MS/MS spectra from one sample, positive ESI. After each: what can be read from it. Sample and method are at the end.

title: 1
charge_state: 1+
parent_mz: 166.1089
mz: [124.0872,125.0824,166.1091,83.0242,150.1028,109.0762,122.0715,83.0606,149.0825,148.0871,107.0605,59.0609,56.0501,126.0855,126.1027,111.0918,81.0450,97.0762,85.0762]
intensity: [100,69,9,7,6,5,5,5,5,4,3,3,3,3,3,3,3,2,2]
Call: The ion is C7H12N5+. Eluted at 8.1 min.
Assigned peaks: 83.0606 C4H7N2+ (loss of C3H5N3) | 109.0762 C6H9N2+ (loss of CH3N3) | 122.0715 C6H8N3+ (loss of CH4N2) | 124.0872 C6H10N3+ (loss of CH2N2) | 125.0824 C5H9N4+ (loss of C2H3N) | 149.0825 C7H9N4+ (loss of NH3) | 166.1091 C7H12N5+ (precursor)

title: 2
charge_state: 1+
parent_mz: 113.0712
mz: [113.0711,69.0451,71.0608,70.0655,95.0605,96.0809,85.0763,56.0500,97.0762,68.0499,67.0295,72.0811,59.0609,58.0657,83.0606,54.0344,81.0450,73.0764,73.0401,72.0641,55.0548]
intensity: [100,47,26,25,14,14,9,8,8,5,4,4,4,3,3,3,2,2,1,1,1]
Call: The ion is C5H9N2O+. Eluted at 8.1 min.
Assigned peaks: 54.0344 C3H4N+ (loss of C2H5NO) | 56.0500 C3H6N+ (loss of C2H3NO) | 58.0657 C3H8N+ (loss of C2HNO) | 59.0609 C2H7N2+ (loss of C3H2O) | 67.0295 C3H3N2+ (loss of C2H6O) | 68.0499 C4H6N+ (loss of CH3NO) | 69.0451 C3H5N2+ (loss of C2H4O) | 70.0655 C4H8N+ (loss of HNCO) | 71.0608 C3H7N2+ (loss of C2H2O) | 81.0450 C4H5N2+ (loss of CH4O) | 83.0606 C4H7N2+ (loss of CH2O) | 85.0763 C4H9N2+ (loss of CO) | 95.0605 C5H7N2+ (loss of H2O) | 113.0711 C5H9N2O+ (precursor)

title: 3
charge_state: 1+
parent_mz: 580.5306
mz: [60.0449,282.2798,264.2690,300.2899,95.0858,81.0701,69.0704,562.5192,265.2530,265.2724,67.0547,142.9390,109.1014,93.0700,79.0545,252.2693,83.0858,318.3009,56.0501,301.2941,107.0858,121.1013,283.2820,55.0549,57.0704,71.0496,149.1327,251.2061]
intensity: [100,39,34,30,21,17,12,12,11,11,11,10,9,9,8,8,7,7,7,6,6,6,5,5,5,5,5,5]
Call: C36H70NO4+; most likely C36H69NO4 as [M+H]+. No structure assigned. Eluted at 8.1 min.
Assigned peaks: 55.0549 C4H7+ | 56.0501 C3H6N+ | 57.0704 C4H9+ | 60.0449 C2H6NO+ | 67.0547 C5H7+ | 69.0704 C5H9+ | 71.0496 C4H7O+ | 79.0545 C6H7+ | 81.0701 C6H9+ | 83.0858 C6H11+ | 93.0700 C7H9+ | 95.0858 C7H11+ | 107.0858 C8H11+ | 109.1014 C8H13+ | 149.1327 C11H17+ | 252.2693 C17H34N+ | 264.2690 C18H34N+ | 265.2530 C18H33O+ | 282.2798 C18H36NO+ | 300.2899 C18H38NO2+ | 318.3009 C18H40NO3+ | 562.5192 C36H68NO3+ (loss of H2O)

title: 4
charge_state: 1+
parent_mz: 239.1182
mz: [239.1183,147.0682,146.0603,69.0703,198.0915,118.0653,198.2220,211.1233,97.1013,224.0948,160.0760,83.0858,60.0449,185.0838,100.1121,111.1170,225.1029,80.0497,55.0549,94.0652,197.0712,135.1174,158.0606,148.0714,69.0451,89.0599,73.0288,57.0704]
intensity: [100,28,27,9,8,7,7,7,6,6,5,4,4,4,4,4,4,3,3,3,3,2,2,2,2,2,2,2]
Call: Ion formula probably C15H15N2O+. Eluted at 8.1 min.
Assigned peaks: 55.0549 C4H7+ | 57.0704 C4H9+ | 60.0449 C2H6NO+ | 69.0451 C3H5N2+ | 69.0703 C5H9+ | 80.0497 C5H6N+ | 94.0652 C6H8N+ | 118.0653 C8H8N+ | 146.0603 C9H8NO+ (loss of C6H7N) | 147.0682 C9H9NO+• | 158.0606 C10H8NO+ (loss of C5H7N) | 160.0760 C10H10NO+ (loss of C5H5N) | 185.0838 C12H11NO+• | 197.0712 C12H9N2O+ (loss of C3H6) | 198.0915 C13H12NO+ (loss of C2H3N) | 211.1233 C14H15N2+ (loss of CO) | 224.0948 C14H12N2O+• | 225.1029 C14H13N2O+ (loss of CH2) | 239.1183 C15H15N2O+ (precursor)

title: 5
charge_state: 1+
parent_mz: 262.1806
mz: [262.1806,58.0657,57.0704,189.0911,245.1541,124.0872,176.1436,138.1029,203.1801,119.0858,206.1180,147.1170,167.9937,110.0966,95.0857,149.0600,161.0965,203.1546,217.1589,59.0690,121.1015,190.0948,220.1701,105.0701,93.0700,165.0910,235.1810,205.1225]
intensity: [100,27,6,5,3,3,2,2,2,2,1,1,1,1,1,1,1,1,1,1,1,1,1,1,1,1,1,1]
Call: The ion is C16H24NO2+. Eluted at 8.2 min.
Assigned peaks: 57.0704 C4H9+ | 58.0657 C3H8N+ | 95.0857 C7H11+ | 110.0966 C7H12N+ | 119.0858 C9H11+ | 147.1170 C11H15+ | 149.0600 C9H9O2+ | 161.0965 C11H13O+ | 176.1436 C12H18N+ (loss of C4H6O2) | 189.0911 C12H13O2+ (loss of C4H11N) | 203.1801 C15H23+ (loss of CHNO2) | 206.1180 C12H16NO2+ (loss of C4H8) | 245.1541 C16H21O2+ (loss of NH3) | 262.1806 C16H24NO2+ (precursor)

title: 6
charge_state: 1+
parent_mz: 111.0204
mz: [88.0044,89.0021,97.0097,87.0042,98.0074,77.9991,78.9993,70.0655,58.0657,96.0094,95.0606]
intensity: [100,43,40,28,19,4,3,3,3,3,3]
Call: No confident match or formula. Eluted at 8.2 min.

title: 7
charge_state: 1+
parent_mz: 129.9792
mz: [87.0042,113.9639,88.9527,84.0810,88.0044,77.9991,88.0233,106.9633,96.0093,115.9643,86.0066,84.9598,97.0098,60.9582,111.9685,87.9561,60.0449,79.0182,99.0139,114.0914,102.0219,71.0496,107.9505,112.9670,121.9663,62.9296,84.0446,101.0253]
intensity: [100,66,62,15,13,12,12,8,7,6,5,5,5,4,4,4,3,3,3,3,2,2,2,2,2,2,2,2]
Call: No confident match or formula. Eluted at 8.4 min.

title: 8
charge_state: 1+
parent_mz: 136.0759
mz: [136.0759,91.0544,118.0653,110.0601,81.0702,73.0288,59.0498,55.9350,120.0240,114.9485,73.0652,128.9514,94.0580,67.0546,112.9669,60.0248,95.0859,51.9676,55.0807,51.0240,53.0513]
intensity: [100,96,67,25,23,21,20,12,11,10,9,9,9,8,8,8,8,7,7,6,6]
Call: The ion is C8H10NO+. Eluted at 8.9 min.
Assigned peaks: 59.0498 C3H7O+ (loss of C5H3N) | 67.0546 C5H7+ (loss of C3H3NO) | 81.0702 C6H9+ (loss of C2HNO) | 91.0544 C7H7+ (loss of CH3NO) | 110.0601 C6H8NO+ (loss of C2H2) | 118.0653 C8H8N+ (loss of H2O) | 136.0759 C8H10NO+ (precursor)

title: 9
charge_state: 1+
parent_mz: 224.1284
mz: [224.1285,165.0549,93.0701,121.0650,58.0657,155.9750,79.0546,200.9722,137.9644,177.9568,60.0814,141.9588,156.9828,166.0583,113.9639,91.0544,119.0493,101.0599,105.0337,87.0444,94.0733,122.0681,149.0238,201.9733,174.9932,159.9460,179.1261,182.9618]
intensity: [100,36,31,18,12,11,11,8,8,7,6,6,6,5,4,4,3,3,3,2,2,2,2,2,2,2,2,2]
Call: The ion is C12H18NO3+. Eluted at 9.2 min.
Assigned peaks: 58.0657 C3H8N+ | 60.0814 C3H10N+ | 79.0546 C6H7+ | 87.0444 C4H7O2+ | 91.0544 C7H7+ | 93.0701 C7H9+ | 101.0599 C5H9O2+ | 105.0337 C7H5O+ | 119.0493 C8H7O+ | 121.0650 C8H9O+ | 165.0549 C9H9O3+ (loss of C3H9N) | 224.1285 C12H18NO3+ (precursor)

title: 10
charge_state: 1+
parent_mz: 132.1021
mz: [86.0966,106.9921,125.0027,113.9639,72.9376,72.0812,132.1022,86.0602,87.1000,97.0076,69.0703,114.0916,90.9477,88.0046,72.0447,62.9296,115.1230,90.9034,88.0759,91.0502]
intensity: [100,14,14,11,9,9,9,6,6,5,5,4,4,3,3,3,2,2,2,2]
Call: C6H14NO2+; most likely C6H13NO2 as [M+H]+. No structure assigned. Class: Carboxylic acids and derivatives. Eluted at 9.2 min.
Structure candidates for C6H13NO2 [M+H]+, most likely first: 0.32 Leucine, CC(C)CC(N)C(=O)O | 0.10 Isoleucine, CCC(C)C(N)C(=O)O | 0.58 none of these
Assigned peaks: 69.0703 C5H9+ (loss of CH5NO2) | 72.0812 C4H10N+ (loss of C2H4O2) | 86.0602 C4H8NO+ (loss of C2H6O) | 86.0966 C5H12N+ (loss of CH2O2) | 114.0916 C6H12NO+ (loss of H2O) | 132.1022 C6H14NO2+ (precursor)

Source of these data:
Species: Mus musculus
Acquired on: Q Exactive
Material: feces
Method: C18 positive mode DDA Q Exactive
Data set: Maternal Infant Mouse Antibiotics
Repository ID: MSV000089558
